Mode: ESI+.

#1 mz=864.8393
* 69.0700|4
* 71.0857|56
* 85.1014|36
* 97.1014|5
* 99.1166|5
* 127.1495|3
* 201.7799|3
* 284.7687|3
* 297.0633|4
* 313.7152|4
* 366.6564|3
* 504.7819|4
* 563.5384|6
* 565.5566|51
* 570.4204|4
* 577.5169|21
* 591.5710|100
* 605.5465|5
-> Main product ions: 591.5710 C39H75O3+, 565.5566 C37H73O3+, 85.1014 C6H13+, 71.0857 C5H11+. C55H110NO5+; most likely C55H106O5 as [M+NH4]+. No structure assigned. Class: Glycerolipids. Confidence 0.98.

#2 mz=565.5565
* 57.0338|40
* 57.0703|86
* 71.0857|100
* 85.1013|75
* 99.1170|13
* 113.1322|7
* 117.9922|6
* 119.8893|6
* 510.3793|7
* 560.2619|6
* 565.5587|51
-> Peaks explained: 85.1013 C6H13+, 71.0857 C5H11+, 57.0703 C4H9+, 57.0338 C3H5O+. Formula only (level 4): ion C37H73O3+; adduct uncertain. May be an in-source fragment of scan 1.

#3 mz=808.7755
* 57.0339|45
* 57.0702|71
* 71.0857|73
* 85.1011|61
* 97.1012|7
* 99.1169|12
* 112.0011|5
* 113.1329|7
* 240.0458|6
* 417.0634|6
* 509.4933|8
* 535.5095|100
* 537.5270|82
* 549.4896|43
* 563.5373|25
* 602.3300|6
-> Main product ions: 535.5095 C35H67O3+, 99.1169 C7H15+, 85.1011 C6H13+, 71.0857 C5H11+, 57.0702 C4H9+, 57.0339 C3H5O+. C51H102NO5+; most likely C51H98O5 as [M+NH4]+. No structure assigned. Class: Glycerolipids. Confidence 0.97.

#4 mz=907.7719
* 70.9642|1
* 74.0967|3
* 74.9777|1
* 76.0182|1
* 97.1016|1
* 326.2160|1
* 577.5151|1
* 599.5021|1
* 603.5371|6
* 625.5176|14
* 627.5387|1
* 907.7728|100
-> Best ion formula, uncertain: C57H104NaO6+.

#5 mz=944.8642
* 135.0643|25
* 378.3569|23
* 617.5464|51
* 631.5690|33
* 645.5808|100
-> Fragment formulas: 645.5808 C42H77O4+, 631.5690 C41H75O4+. Lipid: TG 57:3 (C60H110O6, [M+NH4]+). Sum composition; the individual chains are not resolved.

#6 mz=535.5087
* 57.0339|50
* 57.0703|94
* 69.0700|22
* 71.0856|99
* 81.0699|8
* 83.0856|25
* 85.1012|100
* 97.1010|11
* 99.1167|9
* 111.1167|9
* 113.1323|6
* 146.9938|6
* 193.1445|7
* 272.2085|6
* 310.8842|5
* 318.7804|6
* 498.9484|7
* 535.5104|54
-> Assigned ions: 85.1012 C6H13+, 71.0856 C5H11+, 57.0703 C4H9+. Precursor ion composition C35H67O3+; no structure assigned. Possibly an in-source product of scan 3.

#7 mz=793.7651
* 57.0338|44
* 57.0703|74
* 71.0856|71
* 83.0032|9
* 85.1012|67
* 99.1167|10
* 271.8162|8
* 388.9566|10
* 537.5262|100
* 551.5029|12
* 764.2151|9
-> Main product ions: 537.5262 C35H69O3+, 57.0703 C4H9+. C51H101O5+; most likely C51H100O5 as [M+H]+. No structure assigned. Class: Glycerolipids. Confidence 0.91.

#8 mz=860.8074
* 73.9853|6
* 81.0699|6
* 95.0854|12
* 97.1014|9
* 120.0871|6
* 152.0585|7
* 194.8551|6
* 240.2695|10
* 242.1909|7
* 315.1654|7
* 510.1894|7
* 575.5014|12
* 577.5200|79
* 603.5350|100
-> Fragments: 603.5350 C39H71O4+, 577.5200 C37H69O4+, 95.0854 C7H11+. C55H106NO5+; most likely C55H102O5 as [M+NH4]+. No structure assigned. Confidence 0.95.

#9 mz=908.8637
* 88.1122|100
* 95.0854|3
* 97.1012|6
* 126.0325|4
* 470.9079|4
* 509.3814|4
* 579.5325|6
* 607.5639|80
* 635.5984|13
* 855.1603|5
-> Fragments: 635.5984 C41H79O4+, 607.5639 C39H75O4+, 579.5325 C37H71O4+, 97.1012 C7H13+. The ion is C57H114NO6+. Class: Glycerolipids. Confidence 1.00.

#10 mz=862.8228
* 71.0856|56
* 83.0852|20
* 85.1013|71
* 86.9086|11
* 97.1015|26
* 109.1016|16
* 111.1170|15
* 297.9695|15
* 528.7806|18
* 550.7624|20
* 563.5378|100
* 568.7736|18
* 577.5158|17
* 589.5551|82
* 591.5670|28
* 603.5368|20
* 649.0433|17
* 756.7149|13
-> Peaks explained: 589.5551 C39H73O3+, 563.5378 C37H71O3+, 97.1015 C7H13+, 85.1013 C6H13+, 83.0852 C6H11+, 71.0856 C5H11+. C55H108NO5+; most likely C55H104O5 as [M+NH4]+. No structure assigned. Class: Glycerolipids. Confidence 0.96.

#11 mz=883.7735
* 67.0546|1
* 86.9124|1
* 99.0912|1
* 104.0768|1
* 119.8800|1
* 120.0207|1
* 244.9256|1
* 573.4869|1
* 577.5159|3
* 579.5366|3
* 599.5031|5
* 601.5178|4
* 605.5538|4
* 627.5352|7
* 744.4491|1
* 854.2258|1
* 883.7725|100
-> Main product ions: 627.5352 C39H72NaO4+, 599.5031 C37H68NaO4+, 579.5366 C37H71O4+, 577.5159 C35H70NaO4+. C55H104NaO6+; most likely C55H104O6 as [M+Na]+. No structure assigned. Class: Glycerolipids. Confidence 0.95.

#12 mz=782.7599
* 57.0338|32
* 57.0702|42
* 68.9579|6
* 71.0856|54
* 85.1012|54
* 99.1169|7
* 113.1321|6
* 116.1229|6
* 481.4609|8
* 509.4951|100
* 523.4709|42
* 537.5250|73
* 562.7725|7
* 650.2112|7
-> Fragments: 537.5250 C35H69O3+, 509.4951 C33H65O3+. C49H100NO5+; most likely C49H96O5 as [M+NH4]+. No structure assigned. Class: Glycerolipids. Confidence 0.99.

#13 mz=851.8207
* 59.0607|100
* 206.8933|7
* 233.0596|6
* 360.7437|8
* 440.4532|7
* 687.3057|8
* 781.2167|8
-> No annotation.

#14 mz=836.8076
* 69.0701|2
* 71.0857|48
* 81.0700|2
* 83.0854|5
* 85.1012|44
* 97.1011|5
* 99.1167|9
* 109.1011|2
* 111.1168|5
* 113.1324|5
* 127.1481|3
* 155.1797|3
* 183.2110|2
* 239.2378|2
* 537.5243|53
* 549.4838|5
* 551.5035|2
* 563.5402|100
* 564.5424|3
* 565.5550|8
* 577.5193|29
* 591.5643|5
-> Fragments: 565.5550 C37H73O3+, 563.5402 C37H71O3+, 537.5243 C35H69O3+, 99.1167 C7H15+, 85.1012 C6H13+, 71.0857 C5H11+. C53H106NO5+; most likely C53H102O5 as [M+NH4]+. No structure assigned. Confidence 0.99.

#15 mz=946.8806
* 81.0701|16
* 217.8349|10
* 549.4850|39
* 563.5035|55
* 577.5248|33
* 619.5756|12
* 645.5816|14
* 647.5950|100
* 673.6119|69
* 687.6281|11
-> Assigned ions: 673.6119 C44H81O4+, 647.5950 C42H79O4+. Level 3: TG 57:2 | C60H112O6 | [M+NH4]+. Sum composition; the individual chains are not resolved.

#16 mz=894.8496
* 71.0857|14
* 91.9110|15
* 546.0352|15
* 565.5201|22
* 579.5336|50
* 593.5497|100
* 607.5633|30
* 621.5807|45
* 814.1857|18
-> Main product ions: 593.5497 C38H73O4+, 579.5336 C37H71O4+. [M+NH4]+ of TG 53:0, C56H108O6 (rule-based lipid annotation).

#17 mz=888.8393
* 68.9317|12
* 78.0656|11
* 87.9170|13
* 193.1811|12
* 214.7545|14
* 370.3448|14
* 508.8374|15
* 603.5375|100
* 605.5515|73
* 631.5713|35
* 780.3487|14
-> The ion is C57H110NO5+. This ion alone may not settle the call. Confidence 0.94.

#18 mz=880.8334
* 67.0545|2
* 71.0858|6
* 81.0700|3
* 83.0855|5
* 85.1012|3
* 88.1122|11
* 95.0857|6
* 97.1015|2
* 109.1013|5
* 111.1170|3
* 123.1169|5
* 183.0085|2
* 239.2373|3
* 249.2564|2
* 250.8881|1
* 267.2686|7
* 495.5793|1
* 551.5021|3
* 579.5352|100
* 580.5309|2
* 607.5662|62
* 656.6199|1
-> Main product ions: 607.5662 C39H75O4+, 579.5352 C37H71O4+, 267.2686 C18H35O+, 71.0858 C5H11+. The ion is C55H110NO6+. Class: Glycerolipids. Confidence 1.00.

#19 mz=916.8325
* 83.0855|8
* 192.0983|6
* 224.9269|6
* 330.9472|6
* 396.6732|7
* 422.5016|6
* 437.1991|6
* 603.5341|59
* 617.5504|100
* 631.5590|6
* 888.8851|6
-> Assigned ions: 617.5504 C40H73O4+, 603.5341 C39H71O4+. [M+NH4]+ of TG 55:3, C58H106O6 (rule-based lipid annotation). Sum composition; the individual chains are not resolved.

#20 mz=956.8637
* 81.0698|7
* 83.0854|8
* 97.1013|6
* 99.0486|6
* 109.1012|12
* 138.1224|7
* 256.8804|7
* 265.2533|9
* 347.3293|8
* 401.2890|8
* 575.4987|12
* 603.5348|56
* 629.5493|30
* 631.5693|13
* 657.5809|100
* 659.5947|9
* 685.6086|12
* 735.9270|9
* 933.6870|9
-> Main product ions: 659.5947 C43H79O4+, 657.5809 C43H77O4+, 629.5493 C41H73O4+, 603.5348 C39H71O4+, 265.2533 C18H33O+, 109.1012 C8H13+. triacylglycerol; TG 58:4; C61H110O6; [M+NH4]+. Sum composition; the individual chains are not resolved.

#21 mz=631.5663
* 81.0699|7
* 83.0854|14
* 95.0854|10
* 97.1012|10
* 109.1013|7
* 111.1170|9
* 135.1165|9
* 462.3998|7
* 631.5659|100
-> Fragments: 111.1170 C8H15+, 97.1012 C7H13+, 95.0854 C7H11+, 83.0854 C6H11+. Best ion formula, uncertain: C41H75O4+. Confidence 0.65.

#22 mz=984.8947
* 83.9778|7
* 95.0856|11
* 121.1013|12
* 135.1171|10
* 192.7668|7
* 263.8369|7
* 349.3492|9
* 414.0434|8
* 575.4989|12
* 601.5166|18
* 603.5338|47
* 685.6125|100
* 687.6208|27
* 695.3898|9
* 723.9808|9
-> Level 3: TG 60:4 | C63H114O6 | [M+NH4]+.

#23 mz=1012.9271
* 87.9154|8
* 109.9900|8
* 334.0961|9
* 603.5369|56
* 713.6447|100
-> Main product ions: 713.6447 C47H85O4+, 603.5369 C39H71O4+. triacylglycerol; TG 62:4; C65H118O6; [M+NH4]+. Sum composition; the individual chains are not resolved.

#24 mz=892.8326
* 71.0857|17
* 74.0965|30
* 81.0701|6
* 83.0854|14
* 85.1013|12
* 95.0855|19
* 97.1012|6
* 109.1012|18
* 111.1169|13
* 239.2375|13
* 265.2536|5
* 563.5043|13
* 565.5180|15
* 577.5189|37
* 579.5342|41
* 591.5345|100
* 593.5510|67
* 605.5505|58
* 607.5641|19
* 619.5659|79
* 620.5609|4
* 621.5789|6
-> Assigned ions: 619.5659 C40H75O4+, 605.5505 C39H73O4+, 593.5510 C38H73O4+, 591.5345 C38H71O4+. The ion is C56H110NO6+. Confidence 1.00.

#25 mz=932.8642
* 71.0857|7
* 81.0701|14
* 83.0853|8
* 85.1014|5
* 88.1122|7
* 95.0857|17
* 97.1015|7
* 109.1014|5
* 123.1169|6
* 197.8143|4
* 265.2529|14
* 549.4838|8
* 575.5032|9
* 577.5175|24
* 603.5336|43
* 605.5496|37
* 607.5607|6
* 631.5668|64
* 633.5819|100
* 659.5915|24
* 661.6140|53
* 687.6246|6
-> triacylglycerol; TG 56:2; C59H110O6; [M+NH4]+. Only the total of carbons and double bonds is known.

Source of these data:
Organism or sample type: Homo sapiens
Mass spectrometer: Thermo Q Exactive Orbitrap
Study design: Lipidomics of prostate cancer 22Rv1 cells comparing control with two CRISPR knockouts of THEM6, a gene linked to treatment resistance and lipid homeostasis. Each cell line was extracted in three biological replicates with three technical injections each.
Sample: material: prostate cancer cells; strain: 22Rv1; extract: butanol-methanol 1:1; genotype: THEM6 knockout 1 (CRISPR); condition: 22rv1_T6_KO1
Title: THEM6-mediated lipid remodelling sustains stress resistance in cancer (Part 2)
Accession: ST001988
